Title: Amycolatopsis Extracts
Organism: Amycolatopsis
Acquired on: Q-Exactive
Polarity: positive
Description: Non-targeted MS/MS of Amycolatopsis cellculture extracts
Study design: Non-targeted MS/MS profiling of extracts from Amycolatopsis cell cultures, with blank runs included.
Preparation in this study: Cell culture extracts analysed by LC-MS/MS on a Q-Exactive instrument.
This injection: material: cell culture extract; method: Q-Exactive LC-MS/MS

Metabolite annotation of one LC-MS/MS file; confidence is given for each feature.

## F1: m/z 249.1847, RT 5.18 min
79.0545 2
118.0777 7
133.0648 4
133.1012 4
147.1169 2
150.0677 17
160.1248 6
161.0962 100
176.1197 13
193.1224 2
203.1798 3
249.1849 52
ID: Tentative composition C16H25O2+.
Peaks: 133.1012 C10H13+ | 150.0677 C9H10O2+• | 161.0962 C11H13O+ loss of C5H12O | 176.1197 C12H16O+• | 249.1849 C16H25O2+ precursor

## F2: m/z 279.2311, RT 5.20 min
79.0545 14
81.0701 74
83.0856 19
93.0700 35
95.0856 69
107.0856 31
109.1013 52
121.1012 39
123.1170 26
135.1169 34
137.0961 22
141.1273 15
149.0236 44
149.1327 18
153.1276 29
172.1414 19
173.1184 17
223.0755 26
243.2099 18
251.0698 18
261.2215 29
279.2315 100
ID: Composition C18H31O2+; not identified further. Likely class: Fatty Acyls.
Peaks: 79.0545 C6H7+ | 81.0701 C6H9+ | 83.0856 C6H11+ | 93.0700 C7H9+ | 95.0856 C7H11+ | 107.0856 C8H11+ | 109.1013 C8H13+ | 121.1012 C9H13+ | 123.1170 C9H15+ | 135.1169 C10H15+ | 137.0961 C9H13O+ | 141.1273 C9H17O+ | 149.1327 C11H17+ | 153.1276 C10H17O+ | 243.2099 C18H27+ loss of 2 H2O | 261.2215 C18H29O+ loss of H2O | 279.2315 C18H31O2+ precursor

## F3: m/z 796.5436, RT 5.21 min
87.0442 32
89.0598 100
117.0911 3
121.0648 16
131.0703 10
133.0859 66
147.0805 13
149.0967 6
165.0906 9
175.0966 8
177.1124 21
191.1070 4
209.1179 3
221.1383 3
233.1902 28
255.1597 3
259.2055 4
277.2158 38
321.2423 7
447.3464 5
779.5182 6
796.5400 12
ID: C40H78NO14+; most likely C40H74O14 as [M+NH4]+. No structure assigned. Likely class: Benzene and substituted derivatives.
Peaks: 87.0442 C4H7O2+ | 89.0598 C4H9O2+ | 121.0648 C8H9O+ | 131.0703 C6H11O3+ | 133.0859 C6H13O3+ | 147.0805 C10H11O+ | 149.0967 C10H13O+ | 165.0906 C10H13O2+ | 175.0966 C8H15O4+ | 177.1124 C8H17O4+ | 233.1902 C16H25O+ | 277.2158 C18H29O2+ | 321.2423 C20H33O3+ | 779.5182 C40H75O14+ loss of NH3 | 796.5400 C40H78NO14+ precursor
Candidates for C40H74O14 [M+NH4]+, with the chance of each: 48% Triton X-100.13, CC(C)(C)CC(C)(C)c1ccc(OCCOCCOCCOCCOCCOCCOCCOCCOCCOCCOCCOCCOCCO)cc1 | 15% CCCCCCCCc1ccc(OCCOCCOCCOCCOCCOCCOCCOCCOCCOCCOCCOCCOCCO)cc1 | 37% not listed

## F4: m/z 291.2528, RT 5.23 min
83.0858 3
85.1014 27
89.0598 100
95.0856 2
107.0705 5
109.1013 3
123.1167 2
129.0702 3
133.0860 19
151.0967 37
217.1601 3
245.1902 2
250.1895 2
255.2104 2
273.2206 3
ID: C16H35O4+; most likely C16H34O4 as [M+H]+. No structure assigned. Likely class: Organooxygen compounds.
Peaks: 85.1014 C6H13+ | 107.0705 C4H11O3+ | 151.0967 C6H15O4+
Candidates for C16H34O4 [M+H]+, with the chance of each: 30% 2-[2-(2-decoxyethoxy)ethoxy]ethanol, CCCCCCCCCCOCCOCCOCCO | 16% 2-[2-[2-(8-methylnonoxy)ethoxy]ethoxy]ethanol, CC(C)CCCCCCCOCCOCCOCCO | 6% 2-[2-[2-(7-methylnonoxy)ethoxy]ethoxy]ethanol, CCC(C)CCCCCCOCCOCCOCCO | 6% 2-[2-[2-(3-methylnonoxy)ethoxy]ethoxy]ethanol, CCCCCCC(C)CCOCCOCCOCCO | 42% not listed

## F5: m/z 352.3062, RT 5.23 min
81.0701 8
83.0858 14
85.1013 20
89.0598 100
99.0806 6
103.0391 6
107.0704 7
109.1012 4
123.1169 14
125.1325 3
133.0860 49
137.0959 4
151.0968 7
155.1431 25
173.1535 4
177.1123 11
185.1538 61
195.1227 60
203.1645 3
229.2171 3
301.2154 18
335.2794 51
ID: C18H42NO5+; most likely C18H38O5 as [M+NH4]+. No structure assigned. Likely class: Organooxygen compounds.
Peaks: 81.0701 C6H9+ | 83.0858 C6H11+ | 85.1013 C6H13+ | 99.0806 C6H11O+ | 103.0391 C4H7O3+ | 107.0704 C4H11O3+ | 109.1012 C8H13+ | 123.1169 C9H15+ | 137.0959 C9H13O+ | 151.0968 C6H15O4+ | 155.1431 C10H19O+ | 185.1538 C11H21O2+ | 195.1227 C8H19O5+ | 335.2794 C18H39O5+ loss of NH3
Candidates for C18H38O5 [M+NH4]+, with the chance of each: 37% 2-[2-[2-(2-decoxyethoxy)ethoxy]ethoxy]ethanol, CCCCCCCCCCOCCOCCOCCOCCO | 5% 2-[2-[2-[2-(8-methylnonoxy)ethoxy]ethoxy]ethoxy]ethanol, CC(C)CCCCCCCOCCOCCOCCOCCO | 58% not listed

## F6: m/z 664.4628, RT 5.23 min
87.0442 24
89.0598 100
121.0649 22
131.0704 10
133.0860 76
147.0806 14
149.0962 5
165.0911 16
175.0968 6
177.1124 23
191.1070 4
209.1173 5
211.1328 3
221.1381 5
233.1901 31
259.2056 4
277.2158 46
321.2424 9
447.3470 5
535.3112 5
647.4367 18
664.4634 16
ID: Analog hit: Nonoxynol-9 | CCCCCCCCCc1ccc(OCCOCCOCCOCCOCCOCCOCCOCCOCCO)cc1 | [M+NH4]+ | delta +30.0106 | +CH2O. So [M+NH4]+ of C34H62O11. The link is tentative.
Peaks: 87.0442 C4H7O2+ | 89.0598 C4H9O2+ | 121.0649 C8H9O+ | 131.0704 C6H11O3+ | 133.0860 C6H13O3+ | 147.0806 C10H11O+ | 149.0962 C10H13O+ | 165.0911 C10H13O2+ | 175.0968 C8H15O4+ | 177.1124 C8H17O4+ | 191.1070 C12H15O2+ | 209.1173 C12H17O3+ | 211.1328 C12H19O3+ | 221.1381 C10H21O5+ | 277.2158 C18H29O2+ | 321.2424 C20H33O3+ | 647.4367 C34H63O11+ loss of NH3 | 664.4634 C34H66NO11+ precursor

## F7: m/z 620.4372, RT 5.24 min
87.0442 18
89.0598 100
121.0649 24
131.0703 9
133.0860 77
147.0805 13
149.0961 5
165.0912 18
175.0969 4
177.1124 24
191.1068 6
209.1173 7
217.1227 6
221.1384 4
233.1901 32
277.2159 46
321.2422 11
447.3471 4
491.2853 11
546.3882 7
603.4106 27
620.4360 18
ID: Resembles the [M+NH4]+ spectrum of Nonoxynol-9 (CCCCCCCCCc1ccc(OCCOCCOCCOCCOCCOCCOCCOCCOCCO)cc1, m/z 634.4525); the precursor differs by -CH2. Formula C32H58O10, [M+NH4]+. Most simply one CH2 fewer (demethylated form or lower homolog), position undetermined. The scaffold is a hypothesis.
Peaks: 87.0442 C4H7O2+ | 89.0598 C4H9O2+ | 121.0649 C8H9O+ | 131.0703 C6H11O3+ | 133.0860 C6H13O3+ | 147.0805 C10H11O+ | 149.0961 C10H13O+ | 165.0912 C10H13O2+ | 175.0969 C8H15O4+ | 177.1124 C8H17O4+ | 191.1068 C12H15O2+ | 209.1173 C12H17O3+ | 221.1384 C10H21O5+ | 233.1901 C16H25O+ | 277.2159 C18H29O2+ | 321.2422 C20H33O3+ | 491.2853 C24H43O10+ | 603.4106 C32H59O10+ loss of NH3 | 620.4360 C32H62NO10+ precursor

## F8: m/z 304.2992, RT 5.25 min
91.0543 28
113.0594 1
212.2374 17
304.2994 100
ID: Benzododecinium, CCCCCCCCCCCC[N+](C)(C)Cc1ccccc1 or a close isomer (C21H38N, [M]+). Likely class: Benzene and substituted derivatives.
Peaks: 91.0543 C7H7+ | 212.2374 C14H30N+ loss of C7H8 | 304.2994 C21H38N+ precursor
Candidates for C21H38N [M]+, with the chance of each: 49% Benzododecinium, CCCCCCCCCCCC[N+](C)(C)Cc1ccccc1 | 51% not listed

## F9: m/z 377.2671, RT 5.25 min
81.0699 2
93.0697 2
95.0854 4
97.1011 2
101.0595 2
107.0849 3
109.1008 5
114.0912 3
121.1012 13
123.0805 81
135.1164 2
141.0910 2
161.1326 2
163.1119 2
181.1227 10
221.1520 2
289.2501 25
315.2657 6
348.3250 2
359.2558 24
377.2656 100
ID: C21H38NaO4+; most likely C21H38O4 as [M+Na]+. No structure assigned.
Peaks: 95.0854 C7H11+ | 109.1008 C8H13+ | 121.1012 C9H13+ | 123.0805 C8H11O+ | 181.1227 C11H17O2+ | 289.2501 C18H34NaO+ loss of C3H4O3 | 315.2657 C20H36NaO+ loss of CH2O3 | 359.2558 C21H36NaO3+ loss of H2O | 377.2656 C21H38NaO4+ precursor

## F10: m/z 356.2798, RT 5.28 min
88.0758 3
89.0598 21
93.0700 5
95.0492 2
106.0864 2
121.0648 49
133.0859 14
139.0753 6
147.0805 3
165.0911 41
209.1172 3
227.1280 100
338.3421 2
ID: Composition C20H38NO4+; not identified further. Likely class: Benzene and substituted derivatives.
Peaks: 93.0700 C7H9+ | 121.0648 C8H9O+ | 139.0753 C8H11O2+ | 165.0911 C10H13O2+ | 227.1280 C12H19O4+

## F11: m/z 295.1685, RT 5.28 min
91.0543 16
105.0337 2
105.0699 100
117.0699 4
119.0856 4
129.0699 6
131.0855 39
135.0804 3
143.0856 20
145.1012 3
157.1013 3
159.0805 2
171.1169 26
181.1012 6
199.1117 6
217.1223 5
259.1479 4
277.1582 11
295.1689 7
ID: C20H23O2+; most likely C20H22O2 as [M+H]+. No structure assigned.
Peaks: 91.0543 C7H7+ | 105.0699 C8H9+ | 117.0699 C9H9+ | 119.0856 C9H11+ | 129.0699 C10H9+ | 131.0855 C10H11+ | 143.0856 C11H11+ | 171.1169 C13H15+ | 181.1012 C14H13+ | 199.1117 C14H15O+ loss of C6H8O | 217.1223 C14H17O2+ loss of C6H6 | 259.1479 C20H19+ loss of 2 H2O | 277.1582 C20H21O+ loss of H2O | 295.1689 C20H23O2+ precursor

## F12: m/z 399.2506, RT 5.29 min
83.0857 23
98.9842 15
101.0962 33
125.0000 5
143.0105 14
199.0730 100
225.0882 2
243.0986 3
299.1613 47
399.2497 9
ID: Putatively Tri(butoxyethyl)phosphate (C18H39O7P, [M+H]+): CCCCOCCOP(=O)(OCCOCCCC)OCCOCCCC No standard was run, so an isomer is possible. (Organic phosphoric acids and derivatives).
Peaks: 83.0857 C6H11+ | 98.9842 H4O4P+ | 101.0962 C6H13O+ | 125.0000 C2H6O4P+ | 143.0105 C2H8O5P+ | 199.0730 C6H16O5P+ | 225.0882 C8H18O5P+ | 243.0986 C8H20O6P+ | 299.1613 C12H28O6P+ | 399.2497 C18H40O7P+ precursor

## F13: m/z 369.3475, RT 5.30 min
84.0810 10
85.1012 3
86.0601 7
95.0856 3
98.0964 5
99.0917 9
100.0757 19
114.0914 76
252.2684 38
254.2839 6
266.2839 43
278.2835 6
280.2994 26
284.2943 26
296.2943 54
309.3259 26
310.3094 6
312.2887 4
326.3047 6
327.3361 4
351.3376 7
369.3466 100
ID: Composition C22H45N2O2+; not identified further.
Peaks: 84.0810 C5H10N+ | 85.1012 C6H13+ | 86.0601 C4H8NO+ | 95.0856 C7H11+ | 98.0964 C6H12N+ | 99.0917 C5H11N2+ | 100.0757 C5H10NO+ | 114.0914 C6H12NO+ | 252.2684 C17H34N+ | 254.2839 C17H36N+ | 266.2839 C18H36N+ | 278.2835 C19H36N+ loss of C3H9NO2 | 280.2994 C19H38N+ loss of C3H7NO2 | 284.2943 C18H38NO+ loss of C4H7NO | 296.2943 C19H38NO+ loss of C3H7NO | 309.3259 C20H41N2+ loss of C2H4O2 | 310.3094 C20H40NO+ loss of C2H5NO | 312.2887 C19H38NO2+ loss of C3H7N | 326.3047 C20H40NO2+ loss of C2H5N | 327.3361 C20H43N2O+ loss of C2H2O | 351.3376 C22H43N2O+ loss of H2O | 369.3466 C22H45N2O2+ precursor

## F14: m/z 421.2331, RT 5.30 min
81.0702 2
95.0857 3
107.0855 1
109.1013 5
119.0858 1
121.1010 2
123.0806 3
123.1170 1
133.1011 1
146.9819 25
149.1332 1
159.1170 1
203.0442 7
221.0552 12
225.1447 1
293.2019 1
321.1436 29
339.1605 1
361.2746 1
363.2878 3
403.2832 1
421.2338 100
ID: C18H39NaO7P+; most likely C18H39O7P as [M+Na]+. No structure assigned. Likely class: Organic phosphoric acids and derivatives.
Peaks: 81.0702 C6H9+ | 95.0857 C7H11+ | 107.0855 C8H11+ | 109.1013 C8H13+ | 121.1010 C9H13+ | 123.0806 C8H11O+ | 123.1170 C9H15+ | 133.1011 C10H13+ | 146.9819 C2H5NaO4P+ | 149.1332 C11H17+ | 203.0442 C6H13NaO4P+ | 221.0552 C6H15NaO5P+ | 321.1436 C12H27NaO6P+ | 421.2338 C18H39NaO7P+ precursor
Candidates for C18H39O7P [M+Na]+, with the chance of each: 16% Tri(butoxyethyl)phosphate, CCCCOCCOP(=O)(OCCOCCCC)OCCOCCCC | 84% not listed

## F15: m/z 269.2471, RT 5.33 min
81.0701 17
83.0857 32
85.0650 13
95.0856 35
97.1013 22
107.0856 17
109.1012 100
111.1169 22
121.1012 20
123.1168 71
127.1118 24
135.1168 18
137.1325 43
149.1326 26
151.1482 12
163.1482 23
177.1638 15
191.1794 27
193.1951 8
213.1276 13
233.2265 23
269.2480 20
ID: C17H33O2+; most likely C17H32O2 as [M+H]+. No structure assigned.
Peaks: 81.0701 C6H9+ | 83.0857 C6H11+ | 85.0650 C5H9O+ | 95.0856 C7H11+ | 97.1013 C7H13+ | 107.0856 C8H11+ | 109.1012 C8H13+ | 111.1169 C8H15+ | 121.1012 C9H13+ | 123.1168 C9H15+ | 127.1118 C8H15O+ | 135.1168 C10H15+ | 137.1325 C10H17+ | 151.1482 C11H19+ | 191.1794 C14H23+ loss of C3H10O2 | 193.1951 C14H25+ loss of C3H8O2 | 233.2265 C17H29+ loss of 2 H2O | 269.2480 C17H33O2+ precursor

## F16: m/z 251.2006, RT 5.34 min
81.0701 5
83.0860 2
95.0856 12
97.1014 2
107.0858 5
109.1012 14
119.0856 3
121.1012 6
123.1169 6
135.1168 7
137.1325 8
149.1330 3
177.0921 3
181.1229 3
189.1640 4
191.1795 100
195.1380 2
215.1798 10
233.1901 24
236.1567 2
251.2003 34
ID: Level 2: Sclareolide | C16H26O2 | [M+H]+ | CC1(C)CCCC2(C)C1CCC1(C)OC(=O)CC12. Class: Naphthofurans.
Peaks: 81.0701 C6H9+ | 83.0860 C6H11+ | 95.0856 C7H11+ | 97.1014 C7H13+ | 107.0858 C8H11+ | 109.1012 C8H13+ | 119.0856 C9H11+ | 121.1012 C9H13+ | 123.1169 C9H15+ | 135.1168 C10H15+ | 137.1325 C10H17+ | 149.1330 C11H17+ | 181.1229 C11H17O2+ loss of C5H10 | 189.1640 C14H21+ loss of C2H6O2 | 191.1795 C14H23+ loss of C2H4O2 | 195.1380 C12H19O2+ loss of C4H8 | 215.1798 C16H23+ loss of 2 H2O | 233.1901 C16H25O+ loss of H2O | 251.2003 C16H27O2+ precursor

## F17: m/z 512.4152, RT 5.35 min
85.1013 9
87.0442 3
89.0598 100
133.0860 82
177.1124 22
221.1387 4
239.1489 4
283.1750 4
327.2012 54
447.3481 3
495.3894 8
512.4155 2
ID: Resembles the [M+NH4]+ spectrum of Polidocanol (CCCCCCCCCCCCOCCOCCOCCOCCOCCOCCOCCOCCOCCO, m/z 600.4681); the precursor differs by -C4H8O2. So [M+NH4]+ of C26H54O8. The link is tentative.
Peaks: 85.1013 C6H13+ | 87.0442 C4H7O2+ | 89.0598 C4H9O2+ | 133.0860 C6H13O3+ | 177.1124 C8H17O4+ | 221.1387 C10H21O5+ | 239.1489 C10H23O6+ | 283.1750 C12H27O7+ | 327.2012 C14H31O8+ | 495.3894 C26H55O8+ loss of NH3 | 512.4155 C26H58NO8+ precursor

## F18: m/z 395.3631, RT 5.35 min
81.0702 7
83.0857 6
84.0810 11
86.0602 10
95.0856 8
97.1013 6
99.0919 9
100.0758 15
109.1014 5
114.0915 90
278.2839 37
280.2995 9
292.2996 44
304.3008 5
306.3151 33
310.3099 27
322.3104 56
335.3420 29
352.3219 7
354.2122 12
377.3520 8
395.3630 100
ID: Composition C24H47N2O2+; not identified further.
Peaks: 81.0702 C6H9+ | 83.0857 C6H11+ | 84.0810 C5H10N+ | 86.0602 C4H8NO+ | 95.0856 C7H11+ | 97.1013 C7H13+ | 99.0919 C5H11N2+ | 100.0758 C5H10NO+ | 109.1014 C8H13+ | 114.0915 C6H12NO+ | 278.2839 C19H36N+ | 280.2995 C19H38N+ | 292.2996 C20H38N+ | 304.3008 C21H38N+ loss of C3H9NO2 | 306.3151 C21H40N+ loss of C3H7NO2 | 310.3099 C20H40NO+ loss of C4H7NO | 322.3104 C21H40NO+ loss of C3H7NO | 335.3420 C22H43N2+ loss of C2H4O2 | 352.3219 C22H42NO2+ loss of C2H5N | 377.3520 C24H45N2O+ loss of H2O | 395.3630 C24H47N2O2+ precursor

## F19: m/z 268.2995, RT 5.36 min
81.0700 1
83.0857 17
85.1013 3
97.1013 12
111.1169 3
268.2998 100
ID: Composition C18H38N+; not identified further.
Peaks: 81.0700 C6H9+ | 83.0857 C6H11+ | 85.1013 C6H13+ | 97.1013 C7H13+ | 111.1169 C8H15+ | 268.2998 C18H38N+ precursor

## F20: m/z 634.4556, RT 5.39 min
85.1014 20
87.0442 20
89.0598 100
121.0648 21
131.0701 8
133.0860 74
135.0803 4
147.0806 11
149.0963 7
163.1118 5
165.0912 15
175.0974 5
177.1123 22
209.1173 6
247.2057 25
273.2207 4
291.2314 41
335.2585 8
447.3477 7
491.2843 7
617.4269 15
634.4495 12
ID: [M+NH4]+ of Nonoxynol-9 (C33H60O10); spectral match. CCCCCCCCCc1ccc(OCCOCCOCCOCCOCCOCCOCCOCCOCCO)cc1. Compound class: Benzenoids > Phenol ethers.
Peaks: 85.1014 C6H13+ | 87.0442 C4H7O2+ | 89.0598 C4H9O2+ | 121.0648 C8H9O+ | 131.0701 C6H11O3+ | 133.0860 C6H13O3+ | 135.0803 C9H11O+ | 147.0806 C10H11O+ | 149.0963 C10H13O+ | 163.1118 C11H15O+ | 165.0912 C10H13O2+ | 175.0974 C8H15O4+ | 177.1123 C8H17O4+ | 209.1173 C12H17O3+ | 247.2057 C17H27O+ | 273.2207 C19H29O+ | 291.2314 C19H31O2+ | 335.2585 C21H35O3+ | 491.2843 C24H43O10+ | 617.4269 C33H61O10+ loss of NH3 | 634.4495 C33H64NO10+ precursor

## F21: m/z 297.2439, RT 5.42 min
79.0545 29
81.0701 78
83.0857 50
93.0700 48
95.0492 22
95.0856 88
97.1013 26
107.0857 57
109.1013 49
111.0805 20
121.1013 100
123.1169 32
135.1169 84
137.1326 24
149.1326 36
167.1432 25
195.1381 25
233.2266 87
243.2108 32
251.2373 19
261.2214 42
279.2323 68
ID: Composition C18H33O3+; not identified further.
Peaks: 79.0545 C6H7+ | 81.0701 C6H9+ | 83.0857 C6H11+ | 93.0700 C7H9+ | 95.0492 C6H7O+ | 95.0856 C7H11+ | 97.1013 C7H13+ | 107.0857 C8H11+ | 109.1013 C8H13+ | 111.0805 C7H11O+ | 121.1013 C9H13+ | 123.1169 C9H15+ | 135.1169 C10H15+ | 137.1326 C10H17+ | 149.1326 C11H17+ | 167.1432 C11H19O+ | 195.1381 C12H19O2+ | 233.2266 C17H29+ loss of CH2O2 + H2O | 243.2108 C18H27+ loss of 3 H2O | 251.2373 C17H31O+ loss of CH2O2 | 261.2214 C18H29O+ loss of 2 H2O | 279.2323 C18H31O2+ loss of H2O

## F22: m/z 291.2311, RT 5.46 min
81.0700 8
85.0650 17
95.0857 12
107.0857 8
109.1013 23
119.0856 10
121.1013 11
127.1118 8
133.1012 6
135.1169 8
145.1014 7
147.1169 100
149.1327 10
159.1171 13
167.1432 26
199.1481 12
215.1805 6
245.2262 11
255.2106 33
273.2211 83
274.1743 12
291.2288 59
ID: Level 3: C19H30O2 | [M+H]+ | Androsterone or isomer | C1CC(O)CC2CCC3C4CCC(=O)C4(C)CCC3C12C The isomer Dihydrotestosterone (CC12CCC3C(CCC4CC(=O)CCC43C)C1CCC2O) fits about as well. (Lipids and lipid-like molecules > Steroids and steroid derivatives).
Peaks: 81.0700 C6H9+ | 95.0857 C7H11+ | 107.0857 C8H11+ | 109.1013 C8H13+ | 119.0856 C9H11+ | 121.1013 C9H13+ | 133.1012 C10H13+ | 135.1169 C10H15+ | 145.1014 C11H13+ | 147.1169 C11H15+ | 149.1327 C11H17+ | 159.1171 C12H15+ | 215.1805 C16H23+ loss of C3H8O2 | 255.2106 C19H27+ loss of 2 H2O | 273.2211 C19H29O+ loss of H2O | 291.2288 C19H31O2+ precursor

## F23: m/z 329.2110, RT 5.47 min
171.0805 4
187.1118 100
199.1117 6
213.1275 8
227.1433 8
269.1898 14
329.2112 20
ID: Composition C21H29O3+; not identified further. Likely class: Prenol lipids.
Peaks: 171.0805 C12H11O+ | 187.1118 C13H15O+ | 199.1117 C14H15O+ | 213.1275 C15H17O+ | 227.1433 C16H19O+ | 269.1898 C19H25O+ loss of C2H4O2 | 329.2112 C21H29O3+ precursor

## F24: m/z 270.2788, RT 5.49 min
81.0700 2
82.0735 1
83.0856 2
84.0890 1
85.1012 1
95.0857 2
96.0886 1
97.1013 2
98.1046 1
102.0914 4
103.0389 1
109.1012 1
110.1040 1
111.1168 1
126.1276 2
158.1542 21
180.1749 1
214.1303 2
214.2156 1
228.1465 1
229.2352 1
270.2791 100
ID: C17H36NO+; most likely C17H35NO as [M+H]+. No structure assigned.
Peaks: 81.0700 C6H9+ | 83.0856 C6H11+ | 95.0857 C7H11+ | 97.1013 C7H13+ | 102.0914 C5H12NO+ | 109.1012 C8H13+ | 111.1168 C8H15+ | 126.1276 C8H16N+ | 158.1542 C9H20NO+ | 270.2791 C17H36NO+ precursor
Candidates for C17H35NO [M+H]+, with the chance of each: 30% N-octylnonanamide, CCCCCCCCNC(=O)CCCCCCCC | 70% not listed

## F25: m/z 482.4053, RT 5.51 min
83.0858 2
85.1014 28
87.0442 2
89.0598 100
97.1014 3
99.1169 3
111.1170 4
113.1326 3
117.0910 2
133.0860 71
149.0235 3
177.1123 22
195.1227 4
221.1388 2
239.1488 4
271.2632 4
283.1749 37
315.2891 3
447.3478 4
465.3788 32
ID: C25H56NO7+; most likely C25H52O7 as [M+NH4]+. No structure assigned. Likely class: Organooxygen compounds.
Peaks: 85.1014 C6H13+ | 195.1227 C8H19O5+ | 283.1749 C12H27O7+ | 465.3788 C25H53O7+ loss of NH3
Candidates for C25H52O7 [M+NH4]+, with the chance of each: 30% CCCCCCCCCCCCCOCCOCCOCCOCCOCCOCCO | 9% CC(C)CCCCCCCCCCOCCOCCOCCOCCOCCOCCO | 61% not listed
